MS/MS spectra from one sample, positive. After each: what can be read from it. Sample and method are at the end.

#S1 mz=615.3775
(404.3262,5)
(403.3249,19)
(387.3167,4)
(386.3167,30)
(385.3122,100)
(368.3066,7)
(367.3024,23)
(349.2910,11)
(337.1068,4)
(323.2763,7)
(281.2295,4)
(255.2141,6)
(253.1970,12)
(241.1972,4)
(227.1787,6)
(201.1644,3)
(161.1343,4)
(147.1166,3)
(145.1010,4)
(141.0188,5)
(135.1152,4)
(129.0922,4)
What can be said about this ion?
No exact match. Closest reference: Cholic acid glucuronide, CC(CCC(=O)O)C1CCC2C3C(O)CC4CC(OC5OC(C(=O)O)C(O)C(O)C5O)CCC4(C)C3CC(O)C12C ([M+H]+ 585.3269), shifted by +30.0470 (+C2H6). Ion C32H55O11+, neutral C32H54O11. The link is tentative. Retention time: 4.7 min.
Peak assignments: 141.0188 C6H5O4+; 145.1010 C11H13+; 147.1166 C11H15+; 161.1343 C12H17+; 201.1644 C15H21+; 227.1787 C17H23+; 241.1972 C18H25+; 385.3122 C26H41O2+; 403.3249 C26H43O3+

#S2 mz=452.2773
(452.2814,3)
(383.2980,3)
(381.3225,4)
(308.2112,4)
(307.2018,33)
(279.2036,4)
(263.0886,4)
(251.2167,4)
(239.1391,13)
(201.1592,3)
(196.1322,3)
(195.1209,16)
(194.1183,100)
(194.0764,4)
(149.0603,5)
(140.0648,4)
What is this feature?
Not annotated. Retention time: 5.4 min.

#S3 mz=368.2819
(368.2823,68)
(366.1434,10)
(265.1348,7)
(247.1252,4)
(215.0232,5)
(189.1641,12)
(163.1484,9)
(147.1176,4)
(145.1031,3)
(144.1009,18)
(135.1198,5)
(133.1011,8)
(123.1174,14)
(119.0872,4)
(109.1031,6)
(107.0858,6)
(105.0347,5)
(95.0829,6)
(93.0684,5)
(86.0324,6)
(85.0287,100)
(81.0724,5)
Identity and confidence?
acylcarnitine; CAR 14:2; C21H37NO4; [M+H]+. Retention time: 5.6 min.
Peak assignments: 85.0287 C4H5O2+; 93.0684 C7H9+; 105.0347 C7H5O+; 107.0858 C8H11+; 109.1031 C8H13+; 123.1174 C9H15+; 133.1011 C10H13+; 144.1009 C7H14NO2+; 163.1484 C12H19+; 189.1641 C14H21+; 368.2823 C21H38NO4+ (precursor)

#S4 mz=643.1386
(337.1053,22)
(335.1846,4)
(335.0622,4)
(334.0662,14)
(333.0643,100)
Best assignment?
The ion is C24H28N8NaO8S2+. Retention time: 3.9 min.

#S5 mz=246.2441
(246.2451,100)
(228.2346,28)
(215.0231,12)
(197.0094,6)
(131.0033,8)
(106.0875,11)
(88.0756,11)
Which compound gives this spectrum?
The ion is C14H32NO2+. Retention time: 4.6 min.
Candidates, with the chance of each: 2-[decyl(2-hydroxyethyl)amino]ethanol, CCCCCCCCCCN(CCO)CCO as [M+H]+, p=9%; Myristic acid, CCCCCCCCCCCCCC(=O)O as [M+NH4]+, p=6%; none of these, p=85%
Peak assignments: 88.0756 C4H10NO+; 106.0875 C4H12NO2+; 228.2346 C14H30NO+ (H2O lost); 246.2451 C14H32NO2+ (precursor)

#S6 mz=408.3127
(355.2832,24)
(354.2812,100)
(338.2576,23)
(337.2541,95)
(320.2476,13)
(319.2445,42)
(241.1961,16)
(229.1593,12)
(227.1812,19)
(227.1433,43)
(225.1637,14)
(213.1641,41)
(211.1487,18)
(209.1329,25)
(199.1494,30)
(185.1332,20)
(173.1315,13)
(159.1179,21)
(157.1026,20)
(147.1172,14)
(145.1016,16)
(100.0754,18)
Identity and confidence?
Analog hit: glycocholic acid | CC(CCC(=O)NCC(=O)O)C1CCC2C3C(O)CC4CC(O)CCC4(C)C3CC(O)C12C | [M+H]+ | delta -58.0055 | -C2H2O2. So [M+H]+ of C24H41NO4. Treat the relationship as a lead only. Retention time: 4.8 min.
Peak assignments: 100.0754 C5H10NO+; 145.1016 C11H13+; 147.1172 C11H15+; 157.1026 C12H13+; 159.1179 C12H15+; 173.1315 C13H17+; 185.1332 C14H17+; 199.1494 C15H19+; 209.1329 C16H17+; 211.1487 C16H19+; 213.1641 C16H21+; 319.2445 C24H31+ (H11NO4 lost); 337.2541 C24H33O+ (H9NO3 lost); 354.2812 C24H36NO+ (3 H2O lost)

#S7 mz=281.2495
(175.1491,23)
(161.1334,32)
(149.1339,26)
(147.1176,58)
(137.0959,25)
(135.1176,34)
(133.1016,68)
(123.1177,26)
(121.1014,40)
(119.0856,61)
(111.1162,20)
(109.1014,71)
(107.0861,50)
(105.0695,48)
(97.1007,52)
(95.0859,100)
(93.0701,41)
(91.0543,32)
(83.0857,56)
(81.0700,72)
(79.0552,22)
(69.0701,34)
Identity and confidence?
The ion is C18H33O2+. Class: Fatty Acyls. Retention time: 6.8 min.
Peak assignments: 69.0701 C5H9+; 79.0552 C6H7+; 81.0700 C6H9+; 83.0857 C6H11+; 91.0543 C7H7+; 93.0701 C7H9+; 95.0859 C7H11+; 97.1007 C7H13+; 105.0695 C8H9+; 107.0861 C8H11+; 109.1014 C8H13+; 111.1162 C8H15+; 119.0856 C9H11+; 121.1014 C9H13+; 123.1177 C9H15+; 133.1016 C10H13+; 135.1176 C10H15+; 137.0959 C9H13O+; 147.1176 C11H15+; 149.1339 C11H17+

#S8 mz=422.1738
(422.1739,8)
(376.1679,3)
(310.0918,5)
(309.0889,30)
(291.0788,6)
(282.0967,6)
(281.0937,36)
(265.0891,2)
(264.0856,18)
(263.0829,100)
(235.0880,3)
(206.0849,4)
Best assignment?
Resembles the [M+H]+ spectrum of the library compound (CC(C)CC(NC(=O)c1cc(-c2ccccn2)nc2ccccc12)C(=O)O, m/z 364.1656); the precursor differs by +C2H2O2. Formula C23H23N3O5, [M+H]+. The link is tentative. Retention time: 5.4 min.
Peak assignments: 235.0880 C15H11N2O+; 263.0829 C16H11N2O2+; 376.1679 C22H22N3O3+ (CH2O2 lost); 422.1739 C23H24N3O5+ (precursor)

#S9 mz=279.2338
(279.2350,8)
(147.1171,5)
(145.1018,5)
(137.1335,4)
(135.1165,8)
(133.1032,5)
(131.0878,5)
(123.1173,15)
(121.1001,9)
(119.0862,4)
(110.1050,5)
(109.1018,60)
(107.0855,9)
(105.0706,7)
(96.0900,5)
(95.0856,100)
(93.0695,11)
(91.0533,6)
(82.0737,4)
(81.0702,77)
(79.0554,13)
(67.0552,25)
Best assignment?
C18H30O2, seen as [M+H]+: FA 18:3. Retention time: 6.4 min.
Peak assignments: 67.0552 C5H7+; 79.0554 C6H7+; 81.0702 C6H9+; 91.0533 C7H7+; 93.0695 C7H9+; 95.0856 C7H11+; 105.0706 C8H9+; 107.0855 C8H11+; 109.1018 C8H13+; 119.0862 C9H11+; 121.1001 C9H13+; 123.1173 C9H15+; 133.1032 C10H13+; 135.1165 C10H15+; 137.1335 C10H17+; 145.1018 C11H13+; 147.1171 C11H15+; 279.2350 C18H31O2+ (precursor)

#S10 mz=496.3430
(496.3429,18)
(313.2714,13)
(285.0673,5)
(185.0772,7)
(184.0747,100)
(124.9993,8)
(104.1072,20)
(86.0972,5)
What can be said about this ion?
[M+H]+ of LPC 16:0, C24H50NO7P (rule-based lipid annotation). Retention time: 6.5 min.
Peak assignments: 86.0972 C5H12N+; 104.1072 C5H14NO+; 124.9993 C2H6O4P+; 313.2714 C19H37O3+; 496.3429 C24H51NO7P+ (precursor)

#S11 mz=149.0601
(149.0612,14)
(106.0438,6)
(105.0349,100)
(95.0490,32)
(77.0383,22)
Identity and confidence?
The ion is C9H9O2+. Retention time: 4.6 min.
Candidates, with the chance of each: 2-Hydroxyethyl benzoate, O=C(OCCO)c1ccccc1 as [M+H-H2O]+, p=24%; Vinyl benzoate, C=COC(=O)c1ccccc1 as [M+H]+, p=16%; none of these, p=60%
Peak assignments: 77.0383 C6H5+ (C3H4O2 lost); 95.0490 C6H7O+ (C3H2O lost); 105.0349 C7H5O+ (C2H4O lost); 149.0612 C9H9O2+ (precursor)

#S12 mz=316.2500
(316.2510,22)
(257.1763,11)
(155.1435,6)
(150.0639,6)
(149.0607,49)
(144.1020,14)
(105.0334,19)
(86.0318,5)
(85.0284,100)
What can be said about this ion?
acylcarnitine; CAR 10:0; C17H33NO4; [M+H]+. Retention time: 5.0 min.
Peak assignments: 85.0284 C4H5O2+; 105.0334 C7H5O+; 144.1020 C7H14NO2+; 149.0607 C9H9O2+; 155.1435 C10H19O+; 257.1763 C14H25O4+ (C3H9N lost); 316.2510 C17H34NO4+ (precursor)

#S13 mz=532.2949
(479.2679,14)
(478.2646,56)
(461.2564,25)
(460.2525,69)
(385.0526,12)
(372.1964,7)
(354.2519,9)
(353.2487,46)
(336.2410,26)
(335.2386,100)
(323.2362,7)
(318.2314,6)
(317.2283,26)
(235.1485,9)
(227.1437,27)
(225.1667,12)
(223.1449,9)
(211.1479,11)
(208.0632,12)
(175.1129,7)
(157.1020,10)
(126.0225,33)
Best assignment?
C26H46NO8S+; most likely C26H45NO8S as [M+H]+. No structure assigned. Retention time: 3.8 min.
Candidates for C26H45NO8S [M+H]+, with the chance of each: CC(CCC(=O)NCCS(=O)(=O)O)C1CCC2C3C(O)CC4C(O)C(O)CCC4(C)C3CC(O)C12C, p=5%; CC(CCC(=O)NCCS(=O)(=O)O)C1CCC2C3C(O)C(O)C4CC(O)CCC4(C)C3CC(O)C12C (in silico), p=4%; CC(CCC(=O)NCCS(=O)(=O)O)C1CCC2(O)C3C(O)CC4CC(O)CC(O)C4(C)C3CCC12C, p=4%; none of these, p=87%
Peak assignments: 126.0225 C2H8NO3S+; 157.1020 C12H13+; 175.1129 C12H15O+; 208.0632 C7H14NO4S+; 211.1479 C16H19+; 227.1437 C16H19O+; 235.1485 C18H19+; 323.2362 C23H31O+; 460.2525 C26H38NO4S+ (H8O4 lost); 478.2646 C26H40NO5S+ (3 H2O lost)

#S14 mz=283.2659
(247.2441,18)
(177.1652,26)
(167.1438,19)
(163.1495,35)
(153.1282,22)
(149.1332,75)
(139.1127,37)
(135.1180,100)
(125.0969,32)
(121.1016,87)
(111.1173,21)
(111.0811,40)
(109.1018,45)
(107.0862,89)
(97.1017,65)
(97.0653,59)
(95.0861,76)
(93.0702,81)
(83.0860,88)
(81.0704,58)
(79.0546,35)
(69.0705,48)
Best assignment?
The ion is C18H35O2+. Retention time: 7.2 min.
Peak assignments: 69.0705 C5H9+; 79.0546 C6H7+; 81.0704 C6H9+; 83.0860 C6H11+; 93.0702 C7H9+; 95.0861 C7H11+; 97.0653 C6H9O+; 97.1017 C7H13+; 107.0862 C8H11+; 109.1018 C8H13+; 111.0811 C7H11O+; 111.1173 C8H15+; 121.1016 C9H13+; 125.0969 C8H13O+; 135.1180 C10H15+; 139.1127 C9H15O+; 149.1332 C11H17+; 153.1282 C10H17O+; 167.1438 C11H19O+; 247.2441 C18H31+ (2 H2O lost)

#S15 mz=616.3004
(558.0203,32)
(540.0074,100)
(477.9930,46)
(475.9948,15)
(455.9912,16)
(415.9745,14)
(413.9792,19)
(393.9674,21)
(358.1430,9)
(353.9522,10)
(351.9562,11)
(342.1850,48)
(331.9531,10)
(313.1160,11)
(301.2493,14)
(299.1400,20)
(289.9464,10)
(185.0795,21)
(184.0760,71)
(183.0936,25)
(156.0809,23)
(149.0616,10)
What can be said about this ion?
No annotation. Retention time: 4.5 min.

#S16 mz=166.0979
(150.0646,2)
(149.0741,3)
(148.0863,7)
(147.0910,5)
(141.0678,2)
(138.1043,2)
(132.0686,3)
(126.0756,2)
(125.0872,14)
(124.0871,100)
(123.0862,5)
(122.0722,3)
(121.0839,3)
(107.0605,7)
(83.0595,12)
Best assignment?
C8H12N3O+; most likely C8H11N3O as [M+H]+. No structure assigned. Retention time: 12.1 min.
Peak assignments: 83.0595 C4H7N2+ (C4H5NO lost); 107.0605 C6H7N2+ (C2H5NO lost); 124.0871 C6H10N3+ (C2H2O lost); 148.0863 C8H10N3+ (H2O lost)

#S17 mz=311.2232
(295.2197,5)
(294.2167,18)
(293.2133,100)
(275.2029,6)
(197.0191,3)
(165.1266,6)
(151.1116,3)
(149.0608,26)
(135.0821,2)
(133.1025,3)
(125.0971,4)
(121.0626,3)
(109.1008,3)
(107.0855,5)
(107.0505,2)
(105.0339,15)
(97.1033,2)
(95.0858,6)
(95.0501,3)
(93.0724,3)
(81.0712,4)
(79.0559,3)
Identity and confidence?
The ion is C18H31O4+. Retention time: 6.3 min.
Peak assignments: 95.0858 C7H11+; 105.0339 C7H5O+; 107.0855 C8H11+; 125.0971 C8H13O+; 149.0608 C9H9O2+; 165.1266 C11H17O+; 275.2029 C18H27O2+ (2 H2O lost); 293.2133 C18H29O3+ (H2O lost)

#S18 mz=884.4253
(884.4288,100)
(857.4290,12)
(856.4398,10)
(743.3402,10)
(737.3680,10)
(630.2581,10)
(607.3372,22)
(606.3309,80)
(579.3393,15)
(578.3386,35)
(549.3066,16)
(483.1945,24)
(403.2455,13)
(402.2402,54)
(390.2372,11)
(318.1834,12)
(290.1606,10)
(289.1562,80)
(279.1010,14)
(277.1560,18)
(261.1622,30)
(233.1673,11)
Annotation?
No confident match or formula. Retention time: 4.9 min.

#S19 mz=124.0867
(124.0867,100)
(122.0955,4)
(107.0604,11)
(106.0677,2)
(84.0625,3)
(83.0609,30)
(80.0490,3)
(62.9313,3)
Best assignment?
The ion is C6H10N3+. Retention time: 12.2 min.
Peak assignments: 80.0490 C5H6N+ (CH4N2 lost); 83.0609 C4H7N2+ (C2H3N lost); 107.0604 C6H7N2+ (NH3 lost); 124.0867 C6H10N3+ (precursor)

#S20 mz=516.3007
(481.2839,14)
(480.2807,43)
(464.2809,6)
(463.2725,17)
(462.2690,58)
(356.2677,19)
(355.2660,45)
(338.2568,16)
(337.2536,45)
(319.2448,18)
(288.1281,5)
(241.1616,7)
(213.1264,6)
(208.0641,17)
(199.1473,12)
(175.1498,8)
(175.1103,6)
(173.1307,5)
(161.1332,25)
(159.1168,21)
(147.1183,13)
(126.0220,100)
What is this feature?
C26H46NO7S+; most likely C26H45NO7S as [M+H]+. No structure assigned. Class: Steroids and steroid derivatives. Retention time: 4.2 min.
Candidates for C26H45NO7S [M+H]+, with the chance of each: taurohyocholic acid, CC(CCC(=O)NCCS(=O)(=O)O)C1CCC2C3C(O)C(O)C4CC(O)CCC4(C)C3CCC12C, p=30%; CC(CCC(=O)NCCS(=O)(=O)O)C1CCC2C3(O)CCC4CC(O)CCC4(C)C3CC(O)C12C, p=5%; CC(CCC(=O)NCCS(=O)(=O)O)C1CCC2C3CC(O)C4CC(O)CCC4(C)C3CC(O)C12C, p=3%; none of these, p=62%
Peak assignments: 126.0220 C2H8NO3S+; 147.1183 C11H15+; 159.1168 C12H15+; 161.1332 C12H17+; 175.1103 C12H15O+; 175.1498 C13H19+; 199.1473 C15H19+; 208.0641 C7H14NO4S+; 213.1264 C15H17O+; 288.1281 C13H22NO4S+; 462.2690 C26H40NO4S+ (3 H2O lost); 480.2807 C26H42NO5S+ (2 H2O lost)

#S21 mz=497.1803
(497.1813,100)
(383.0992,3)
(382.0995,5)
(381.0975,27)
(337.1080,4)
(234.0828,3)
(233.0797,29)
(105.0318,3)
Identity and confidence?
C25H30NaO9+; most likely C25H30O9 as [M+Na]+. No structure assigned. Retention time: 5.7 min.
Peak assignments: 105.0318 C5H6NaO+; 381.0975 C19H18NaO7+; 497.1813 C25H30NaO9+ (precursor)

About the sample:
Organism or sample type: Homo sapiens
Mass spectrometer: maXis
Preparation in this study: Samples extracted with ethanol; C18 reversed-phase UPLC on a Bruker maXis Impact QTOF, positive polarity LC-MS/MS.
Clinical group: healthy late preterm infant
Method: C18 RP-UPLC maXis Impact positive mode
Material: feces
Accession: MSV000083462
